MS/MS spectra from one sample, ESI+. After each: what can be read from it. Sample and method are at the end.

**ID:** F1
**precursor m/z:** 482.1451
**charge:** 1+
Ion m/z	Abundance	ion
244.0613	17.8	C13H10NO4+
272.0553	100.0	C14H10NO5+
273.0595	22.2
274.0681	5.1
464.1344	12.6	C25H22NO8+ loss of H2O
465.1380	4.7
482.1449	26.4	C25H24NO9+ (precursor)
Interpretation: Ion C25H24NO9+, likely [M+H]+ of C25H23NO9; structure open. Class: Benzodioxanes. Confidence 0.97. Retention time: 5.7 min.

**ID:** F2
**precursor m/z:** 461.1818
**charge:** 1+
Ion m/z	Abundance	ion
144.0801	4.5	C10H10N+
185.1071	100.0	C12H13N2+
186.1100	14.3
213.1022	86.1	C13H13N2O+
214.1055	10.6
225.0647	6.0
231.0773	34.3	C12H11N2O3+
232.0796	6.9
243.0762	23.2	C13H11N2O3+
243.1136	10.8	C14H15N2O2+
271.1082	9.8	C15H15N2O3+
415.1752	7.7
443.1716	13.7	C25H23N4O4+ loss of H2O
444.1776	4.5
Interpretation: Ion C25H25N4O5+, likely [M+H]+ of C25H24N4O5; structure open. Confidence 0.90. Retention time: 5.7 min.

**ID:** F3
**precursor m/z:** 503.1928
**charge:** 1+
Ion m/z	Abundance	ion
173.0721	26.6
183.0915	24.9	C12H11N2+
185.1076	34.1	C12H13N2+
199.1230	13.8	C13H15N2+
213.1022	51.2	C13H13N2O+
225.1032	11.9	C14H13N2O+
233.0927	15.4	C12H13N2O3+
243.1127	100.0	C14H15N2O2+
244.1162	21.9
271.1081	90.8	C15H15N2O3+
272.1098	17.9
413.1973	38.5	C25H25N4O2+ loss of C2H2O4
414.2013	11.7
441.1928	14.5	C26H25N4O3+ loss of CH2O3
Interpretation: Ion C27H27N4O6+, likely [M+H]+ of C27H26N4O6; structure open. Class: Carboxylic acids and derivatives. Confidence 0.95. Retention time: 5.8 min.
Ranked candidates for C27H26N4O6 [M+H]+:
CC(=O)OC(C)c1nc2ccccc2c(=O)n1C1CC2(OC1=O)c1ccccc1N1C(=O)C(C)(C)NC12, p=0.35
something else, p=0.65

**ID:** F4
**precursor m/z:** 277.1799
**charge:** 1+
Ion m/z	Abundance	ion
81.0703	8.5	C6H9+
93.0711	3.7
105.0721	5.3
109.0643	10.0	C7H9O+
111.0434	3.7
119.0486	6.6	C8H7O+
119.0852	9.7	C9H11+
137.0595	100.0	C8H9O2+
138.0611	7.0
144.0809	20.3
147.1161	5.1	C11H15+
257.2653	4.9
274.2740	8.6
275.2782	22.7
Interpretation: Composition C17H25O3+; not identified further. Confidence 1.00. Retention time: 5.8 min.

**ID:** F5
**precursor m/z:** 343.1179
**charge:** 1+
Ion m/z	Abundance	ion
281.0808	10.8	C17H13O4+ loss of C2H6O2
282.0886	46.2	C17H14O4+•
283.0927	5.8
285.0759	16.5	C16H13O5+ loss of C3H6O
297.0764	9.5	C17H13O5+ loss of C2H6O
299.0919	30.3	C17H15O5+ loss of C2H4O
309.0756	15.0	C18H13O5+ loss of CH6O
310.0825	14.5
311.0901	10.0
313.0705	100.0	C17H13O6+ loss of C2H6
314.0735	15.7
327.0874	21.8	C18H15O6+ loss of CH4
328.0957	18.3
343.1173	64.0	C19H19O6+ (precursor)
Interpretation: Neutral formula C19H18O6 ([M+H]+); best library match Scutellarein tetramethyl ether, SMILES O=c1cc(-c2ccc(OC)cc2)oc2cc(OC)c(OC)c(OC)c12. Retention time: 5.8 min.

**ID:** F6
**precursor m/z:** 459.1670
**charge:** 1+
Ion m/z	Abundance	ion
183.0926	32.8	C12H11N2+
185.1071	47.5	C12H13N2+
186.1101	7.2
197.1086	7.9
199.1229	13.0	C13H15N2+
213.1028	44.2	C13H13N2O+
225.1022	14.3	C14H13N2O+
241.0622	14.9
243.1125	100.0	C14H15N2O2+
244.1161	18.0
271.1075	54.2	C15H15N2O3+
272.1107	8.5
369.1708	26.7	C23H21N4O+ loss of C2H2O4
397.1674	8.5
Interpretation: Level 3: related to the [M+H-H2O]+ ion of Tryptoquivaline Q, CC1(C)NC2N(C1=O)c1ccccc1C2(O)CC(C(=O)O)n1cnc2ccccc2c1=O, with +C2H2O (+42.0106 Da). Ion formula C25H23N4O5+. Treat the relationship as a lead only. Retention time: 5.9 min.

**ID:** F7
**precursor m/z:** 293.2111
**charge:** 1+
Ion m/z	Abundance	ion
79.0547	35.1	C6H7+
91.0547	43.7	C7H7+
93.0698	54.2	C7H9+
95.0497	66.7	C6H7O+
95.0857	36.0	C7H11+
105.0700	65.2	C8H9+
107.0493	96.0	C7H7O+
107.0858	83.2	C8H11+
119.0862	46.9	C9H11+
131.0848	35.9	C10H11+
133.1006	42.8	C10H13+
135.0807	100.0	C9H11O+
145.1005	34.6	C11H13+
275.2003	46.5	C18H27O2+ loss of H2O
Interpretation: Composition C18H29O3+; not identified further. Confidence 1.00. Retention time: 6.0 min.

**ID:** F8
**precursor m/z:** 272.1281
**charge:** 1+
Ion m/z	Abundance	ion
103.0548	4.6	C8H7+
105.0701	20.2	C8H9+
120.0566	3.0
121.0283	35.4	C7H5O2+
135.0804	100.0	C9H11O+
136.0839	6.0
Interpretation: Composition C16H18NO3+; not identified further. Confidence 0.99. Retention time: 6.0 min.

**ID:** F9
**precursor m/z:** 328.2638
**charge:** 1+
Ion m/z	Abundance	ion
146.0959	20.9	C10H12N+
147.1041	9.6	C10H13N+•
190.1226	38.3	C12H16NO+
191.1283	9.0
200.1446	8.0
214.1588	22.8	C15H20N+
216.1752	10.8	C15H22N+
228.1747	7.1	C16H22N+
242.1911	17.0	C17H24N+ loss of C5H10O
244.1693	39.5	C16H22NO+ loss of C6H12
258.1849	16.1	C17H24NO+ loss of C5H10
259.1931	36.9	C17H25NO+•
260.1975	6.2
328.2642	100.0	C22H34NO+ (precursor)
Interpretation: Composition C22H34NO+; not identified further. Confidence 0.92. Retention time: 6.0 min.

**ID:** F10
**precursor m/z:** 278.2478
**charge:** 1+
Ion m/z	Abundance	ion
93.0704	26.7	C7H9+
105.0705	49.9	C8H9+
107.0850	47.8	C8H11+
109.1003	30.0	C8H13+
119.0857	80.3	C9H11+
121.0997	38.9
131.0852	29.6	C10H11+
133.1015	100.0	C10H13+
134.1035	26.4
135.1159	27.3
137.0970	56.6	C9H13O+
147.1175	33.1	C11H15+
175.1493	34.9
278.2497	27.3	C18H32NO+ (precursor)
Interpretation: Composition C18H32NO+; not identified further. Confidence 0.95. Retention time: 6.1 min.
Ranked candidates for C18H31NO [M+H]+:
Lepadin B, CCCCC=CC=CC1CCCC2NC(C)C(O)CC12, p=0.15
CCC=CC1C=CC2CCCC2C1CCC(O)C(C)N, p=0.08
something else, p=0.77

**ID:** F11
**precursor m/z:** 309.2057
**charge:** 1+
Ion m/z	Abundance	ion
81.0707	24.9	C6H9+
91.0540	47.9	C7H7+
93.0698	22.2	C7H9+
105.0700	84.9	C8H9+
109.1016	35.8	C8H13+
119.0858	58.5	C9H11+
121.1014	41.0	C9H13+
131.0854	63.8	C10H11+
133.1007	100.0	C10H13+
145.1017	29.0	C11H13+
147.1166	38.3	C11H15+
149.0962	27.4	C10H13O+
233.1180	23.5
275.2005	46.6
Interpretation: Composition C18H29O4+; not identified further. Confidence 1.00. Retention time: 6.2 min.

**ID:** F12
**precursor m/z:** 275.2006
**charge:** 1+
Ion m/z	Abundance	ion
91.0539	59.9	C7H7+
93.0687	17.6
95.0861	20.0	C7H11+
105.0701	100.0	C8H9+
107.0849	23.8	C8H11+
109.1014	30.5	C8H13+
119.0856	44.2	C9H11+
121.1005	18.2	C9H13+
131.0844	50.4
133.1011	84.9	C10H13+
144.0802	28.6
145.1011	28.3	C11H13+
147.1167	31.7	C11H15+
275.2001	27.5	C18H27O2+ (precursor)
Interpretation: Composition C18H27O2+; not identified further. Class: Fatty Acyls. Confidence 1.00. May be an in-source fragment of F11. Retention time: 6.2 min.

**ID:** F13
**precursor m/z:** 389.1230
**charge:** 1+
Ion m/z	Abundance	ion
197.0087	4.9	C8H5O6+
328.0942	3.9
331.0827	2.8
341.0652	33.6	C18H13O7+ loss of C2H8O
342.0680	7.2
344.0518	3.5
345.0976	2.6	C18H17O7+ loss of C2H4O
356.0893	5.8
359.0757	100.0	C18H15O8+ loss of C2H6
360.0794	20.9
361.0799	3.4
373.0911	6.4	C19H17O8+ loss of CH4
374.1001	13.0	C19H18O8+•
389.1227	52.3	C20H21O8+ (precursor)
Interpretation: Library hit: 5-Demethylnobiletin; C20H20O8; [M+H]+; COc1ccc(-c2cc(=O)c3c(O)c(OC)c(OC)c(OC)c3o2)cc1OC. Retention time: 6.3 min.

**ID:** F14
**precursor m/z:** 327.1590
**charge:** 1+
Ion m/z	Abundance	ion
95.0857	6.9	C7H11+
107.0862	10.3	C8H11+
119.0862	6.0	C9H11+
121.0655	3.7
131.0852	4.6	C10H11+
133.1013	4.2	C10H13+
137.0589	8.2	C8H9O2+
137.0937	3.5
145.1005	3.7
147.1199	3.6
149.0603	12.2	C9H9O2+
193.0491	100.0	C10H9O4+
194.0528	10.3
270.0752	15.2
Interpretation: Composition C20H23O4+; not identified further. Confidence 1.00. Retention time: 6.4 min.

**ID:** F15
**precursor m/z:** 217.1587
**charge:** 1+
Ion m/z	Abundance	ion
91.0538	23.2	C7H7+
93.0700	19.2	C7H9+
105.0703	38.7	C8H9+
111.0797	20.1	C7H11O+
119.0860	42.8	C9H11+ loss of C6H10O
133.1012	41.8	C10H13+ loss of C5H8O
145.0995	24.7
147.0802	100.0	C10H11O+ loss of C5H10
147.1171	22.2	C11H15+ loss of C4H6O
159.1162	18.9	C12H15+ loss of C3H6O
161.0957	21.8	C11H13O+ loss of C4H8
162.1030	22.4	C11H14O+•
202.0262	42.8
217.1575	39.7	C15H21O+ (precursor)
Interpretation: Composition C15H21O+; not identified further. Confidence 1.00. Retention time: 6.6 min.

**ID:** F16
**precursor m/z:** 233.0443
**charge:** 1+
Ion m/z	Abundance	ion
106.0414	6.9
121.0660	4.4
134.0362	40.7	C8H6O2+•
145.0288	13.4	C9H5O2+ loss of C3H4O3
161.0215	4.0
162.0316	37.1	C9H6O3+•
163.0373	6.3
173.0234	75.9
174.0289	5.5
190.0258	14.3	C10H6O4+•
217.0117	10.1
218.0211	100.0	C11H6O5+•
219.0229	7.5
233.0447	27.3	C12H9O5+ (precursor)
Interpretation: Ion C12H9O5+, likely [M+H]+ of C12H8O5; structure open. Class: Coumarins and derivatives. Confidence 0.98. Retention time: 6.6 min.
Ranked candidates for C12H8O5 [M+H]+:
8-Hydroxybergapten, COc1c2ccoc2c(O)c2oc(=O)ccc12, p=0.06
5-Hydroxyxanthotoxin, COc1c2occc2c(O)c2ccc(=O)oc12, p=0.06
6-hydroxy-5-methoxyfuro[2,3-h]chromen-2-one, COc1c(O)c2occc2c2oc(=O)ccc12 (in silico), p=0.03
something else, p=0.85

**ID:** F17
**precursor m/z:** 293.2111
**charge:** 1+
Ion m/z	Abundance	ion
91.0542	15.1	C7H7+
93.0700	14.3	C7H9+
95.0861	14.6	C7H11+
105.0693	15.4	C8H9+
107.0488	18.4	C7H7O+
107.0847	19.5	C8H11+
109.1013	13.5	C8H13+
119.0830	12.2
121.0653	12.5	C8H9O+
131.0862	13.3	C10H11+
133.1018	13.6	C10H13+
147.1146	15.2
149.0944	11.9
293.2111	100.0	C18H29O3+ (precursor)
Interpretation: Composition C18H29O3+; not identified further. Confidence 1.00. Retention time: 6.6 min.

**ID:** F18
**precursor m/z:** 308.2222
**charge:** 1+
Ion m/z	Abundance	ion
79.0540	32.4	C6H7+
81.0698	18.4	C6H9+
91.0537	26.9	C7H7+
93.0703	33.5	C7H9+
95.0501	20.8	C6H7O+
105.0343	96.7	C7H5O+
105.0697	20.8	C8H9+
107.0839	21.7
121.0640	100.0	C8H9O+
137.0602	46.9	C8H9O2+
148.1130	29.1	C10H14N+
163.0746	22.9	C10H11O2+
176.1433	19.3	C12H18N+
204.1390	18.7	C13H18NO+
Interpretation: Composition C18H30NO3+; not identified further. Confidence 0.97. Retention time: 6.7 min.
Ranked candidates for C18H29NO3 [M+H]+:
10-hydroxy-N-[2-(4-hydroxyphenyl)ethyl]decanamide, O=C(CCCCCCCCCO)NCCc1ccc(O)cc1, p=0.08
Dihydrocapsaicin, COc1cc(CNC(=O)CCCCCCC(C)C)ccc1O, p=0.03
something else, p=0.89

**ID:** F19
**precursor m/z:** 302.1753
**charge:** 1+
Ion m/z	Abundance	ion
107.0490	6.3	C7H7O+
133.0280	9.1	C8H5O2+
134.0356	9.4
135.0444	49.1	C8H7O2+
136.0488	4.5
147.0442	4.1	C9H7O2+
161.0482	4.9
175.0750	5.1	C11H11O2+
178.0499	100.0	C9H8NO3+
179.0536	6.0
189.0907	7.1	C12H13O2+
192.0650	5.2	C10H10NO3+
201.0907	5.9	C13H13O2+
257.1535	11.5	C17H21O2+ loss of CH3NO
Interpretation: Ion C18H24NO3+, likely [M+H]+ of C18H23NO3; structure open. Class: Prenol lipids. Confidence 0.98. Retention time: 6.7 min.

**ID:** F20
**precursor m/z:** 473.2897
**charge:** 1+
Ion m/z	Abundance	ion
139.0389	100.0	C7H7O3+
149.1316	16.1	C11H17+
163.0387	16.3	C9H7O3+
165.0561	18.4
193.0862	54.8	C11H13O3+
229.0861	20.6	C14H13O3+
259.0976	21.3	C15H15O4+
261.1477	59.6	C16H21O3+
303.1587	17.4	C18H23O4+
357.2074	72.8
358.2079	16.4
455.2779	95.0	C28H39O5+ loss of H2O
456.2802	28.1
473.2903	90.3	C28H41O6+ (precursor)
Interpretation: Composition C28H41O6+; not identified further. Confidence 0.97. Retention time: 6.7 min.

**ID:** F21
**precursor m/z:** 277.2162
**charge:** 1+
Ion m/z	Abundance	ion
79.0547	45.8	C6H7+
81.0708	17.9	C6H9+
91.0546	42.9	C7H7+
93.0700	100.0	C7H9+
95.0855	19.4	C7H11+
105.0448	35.6
105.0694	24.7	C8H9+
107.0856	63.7	C8H11+
119.0853	18.1	C9H11+
121.1013	38.1	C9H13+
133.1014	27.4	C10H13+
135.1167	65.5	C10H15+
147.1164	15.3	C11H15+
149.1326	26.9	C11H17+
Interpretation: Composition C18H29O2+; not identified further. Class: Fatty Acyls. Confidence 1.00. Retention time: 6.7 min.

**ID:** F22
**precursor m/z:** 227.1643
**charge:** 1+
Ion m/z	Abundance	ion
91.0543	10.8	C7H7+
93.0714	16.7
97.0657	15.5	C6H9O+
105.0699	13.1	C8H9+
107.0853	30.9	C8H11+
111.0439	85.3	C6H7O2+
125.0597	100.0	C7H9O2+
135.0800	27.1
135.1178	33.9	C10H15+ loss of C3H8O3
138.0681	12.5	C8H10O2+•
145.1001	20.3
153.1281	16.6	C10H17O+ loss of C3H6O2
163.1116	23.4	C11H15O+ loss of C2H8O2
181.1231	43.2	C11H17O2+ loss of C2H6O
Interpretation: Ion C13H23O3+, likely [M+H]+ of C13H22O3; structure open. Confidence 0.96. Retention time: 6.8 min.

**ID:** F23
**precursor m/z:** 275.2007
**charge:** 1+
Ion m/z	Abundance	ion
79.0543	18.4	C6H7+
91.0540	21.5	C7H7+
93.0699	12.8	C7H9+
105.0698	40.5	C8H9+
107.0493	46.5	C7H7O+
107.0867	18.5
117.0690	16.9	C9H9+
119.0859	32.8	C9H11+
131.0856	21.9	C10H11+
133.1013	31.0	C10H13+
145.1008	17.4	C11H13+
147.1168	20.8	C11H15+
149.0959	100.0	C10H13O+
275.1998	31.0	C18H27O2+ (precursor)
Interpretation: Composition C18H27O2+; not identified further. Confidence 1.00. Retention time: 7.0 min.

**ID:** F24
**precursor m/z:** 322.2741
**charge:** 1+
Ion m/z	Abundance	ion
79.0543	48.2	C6H7+
81.0703	76.6	C6H9+
91.0556	47.0
93.0701	89.3	C7H9+
95.0854	99.5	C7H11+
107.0860	100.0	C8H11+
109.1013	54.7	C8H13+
119.0860	41.8	C9H11+
121.1009	80.8	C9H13+
131.0851	56.8	C10H11+
135.1167	60.9	C10H15+
145.1018	46.2	C11H13+
149.1328	37.7	C11H17+
304.2621	86.4
Interpretation: Composition C20H36NO2+; not identified further. Confidence 1.00. Retention time: 7.3 min.

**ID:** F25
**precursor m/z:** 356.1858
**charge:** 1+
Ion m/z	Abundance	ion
81.0708	6.4	C6H9+
95.0855	11.6	C7H11+
137.1324	17.1	C10H17+
147.0436	8.5	C9H7O2+
157.0285	2.8
175.0387	5.2	C10H7O3+
185.0234	3.8
201.0197	3.5
202.0256	2.6
203.0338	100.0	C11H7O4+
204.0370	11.7
229.0459	2.3
243.0651	5.9	C14H11O4+
Interpretation: Level 3: C21H22O4 | [M+NH4]+ | 8-geranyloxypsoralen or isomer | C(CC=C(C)C)C(C)=CCOc1c2occc2cc2ccc(=O)oc12. Belongs to Lipids and lipid-like molecules > Prenol lipids. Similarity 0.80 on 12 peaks. Retention time: 7.7 min.

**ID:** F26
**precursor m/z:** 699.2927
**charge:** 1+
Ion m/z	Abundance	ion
137.1321	5.1	C10H17+
138.1356	2.4
203.0337	5.5	C11H7O4+
204.0368	3.3
224.0079	47.4
225.0154	77.9	C11H6NaO4+
226.0192	9.9
242.0182	9.3
243.0256	12.4	C11H8NaO5+
361.1408	100.0	C21H22NaO4+
362.1440	25.1
363.1480	2.8
363.2509	3.8
479.0279	2.1
Interpretation: Composition C42H44NaO8+; not identified further. Class: Prenol lipids. Confidence 0.98. Retention time: 7.7 min.

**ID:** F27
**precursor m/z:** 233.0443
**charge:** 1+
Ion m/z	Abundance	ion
106.0412	6.4
134.0366	29.5	C8H6O2+•
145.0281	13.3	C9H5O2+ loss of C3H4O3
161.0235	4.4	C9H5O3+ loss of C3H4O2
162.0307	40.8	C9H6O3+•
163.0353	3.8
173.0233	75.4
174.0273	8.2
177.0526	5.2
190.0263	16.7	C10H6O4+•
217.0130	6.1
218.0210	100.0	C11H6O5+•
219.0238	7.9
233.0442	29.8	C12H9O5+ (precursor)
Interpretation: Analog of methoxsalen (COc1c2occc2cc2ccc(=O)oc12); mass difference +15.9949, +O. Formula C12H8O5, [M+H]+. The scaffold is a hypothesis. Retention time: 8.0 min.

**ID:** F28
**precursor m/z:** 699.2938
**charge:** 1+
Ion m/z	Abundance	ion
203.0338	6.4	C11H7O4+
204.0378	3.6
224.0082	19.7
225.0158	34.2	C11H6NaO4+
226.0187	4.0
242.0188	8.1
243.0257	7.5	C11H8NaO5+
332.0271	5.7
361.1413	100.0	C21H22NaO4+
362.1445	24.7
363.1453	3.1
379.1516	22.1	C21H24NaO5+
380.1541	4.4
Interpretation: Composition C42H44NaO8+; not identified further. Class: Prenol lipids. Confidence 0.98. Retention time: 8.0 min.

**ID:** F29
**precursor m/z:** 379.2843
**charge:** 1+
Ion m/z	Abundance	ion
93.0703	14.1	C7H9+
107.0853	23.2	C8H11+
135.0811	33.8	C9H11O+
135.1165	13.7	C10H15+
139.0757	14.8	C8H11O2+
149.1319	13.6	C11H17+
165.0917	54.9	C10H13O2+
177.1274	34.8	C12H17O+
181.1593	22.2	C12H21O+
191.1431	15.8	C13H19O+
209.1537	35.4	C13H21O2+
347.2583	100.0	C22H35O3+ loss of CH4O
348.2624	21.0
379.2859	22.7	C23H39O4+ (precursor)
Interpretation: Composition C23H39O4+; not identified further. Confidence 0.91. Retention time: 8.1 min.

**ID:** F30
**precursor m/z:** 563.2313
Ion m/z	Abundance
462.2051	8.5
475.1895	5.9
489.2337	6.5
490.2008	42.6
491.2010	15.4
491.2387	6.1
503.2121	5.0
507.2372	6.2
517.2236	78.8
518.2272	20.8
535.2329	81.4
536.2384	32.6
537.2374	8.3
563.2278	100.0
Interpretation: No annotation. Retention time: 8.3 min.

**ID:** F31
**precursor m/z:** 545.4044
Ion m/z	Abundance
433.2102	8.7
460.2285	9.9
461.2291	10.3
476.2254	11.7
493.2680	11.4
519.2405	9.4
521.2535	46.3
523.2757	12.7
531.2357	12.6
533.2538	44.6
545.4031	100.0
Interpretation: No confident match or formula. Retention time: 8.5 min.

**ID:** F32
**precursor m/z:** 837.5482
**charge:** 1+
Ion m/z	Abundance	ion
184.0733	3.7
239.2359	4.3
247.2374	2.6
265.2522	4.9	C18H33O+
313.2740	4.8	C19H37O3+
339.2925	2.0
577.5189	100.0	C37H69O4+
578.5225	43.3
579.5236	10.2
Interpretation: Ion C43H82O13P+, likely [M+H]+ of C43H81O13P; structure open. Class: Glycerophospholipids. Confidence 0.99. Retention time: 8.6 min.

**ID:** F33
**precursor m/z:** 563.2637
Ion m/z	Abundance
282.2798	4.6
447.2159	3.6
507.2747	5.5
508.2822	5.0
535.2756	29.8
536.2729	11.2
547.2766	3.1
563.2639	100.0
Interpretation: No confident match or formula. Retention time: 9.2 min.

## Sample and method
Source given for the study: food metagenome
MS platform: maXis
Sample: method: dilution 1x; extract: ethanol
Project: GFOP - Food - Plate16 fruit/veg
